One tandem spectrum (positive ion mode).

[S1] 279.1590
279.155 : 65, 261.145 : 4, 237.029 : 9, 221.115 : 10 <C13H17O3+ (C3H6O lost)>, 219.111 : 6, 219.019 : 6, 218.100 : 3, 165.054 : 6 <C9H9O3+>, 149.023 : 100 <C8H5O3+>, 98.975 : 7
Annotation?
C16H23O4+; most likely C16H22O4 as [M+H]+. No structure assigned. Likely class: Benzene and substituted derivatives. Estimated probability 0.91. It comes off at 2.8 min.
Ranked candidates for C16H22O4 [M+H]+: Dibutyl phthalate, CCCCOC(=O)c1ccccc1C(=O)OCCCC: 0.18 | Diisobutyl phthalate, CC(C)COC(=O)c1ccccc1C(=O)OCC(C)C: 0.05 | Octyl hydrogen phthalate, CCCCCCCCOC(=O)c1ccccc1C(=O)O: 0.04 | none of these: 0.73

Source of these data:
Source: Homo sapiens
MS platform: LTQ Velos ETD
Clinical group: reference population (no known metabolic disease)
Material: cerebrospinal fluid
Method: lipidomics LC-MS/MS positive mode
Dataset: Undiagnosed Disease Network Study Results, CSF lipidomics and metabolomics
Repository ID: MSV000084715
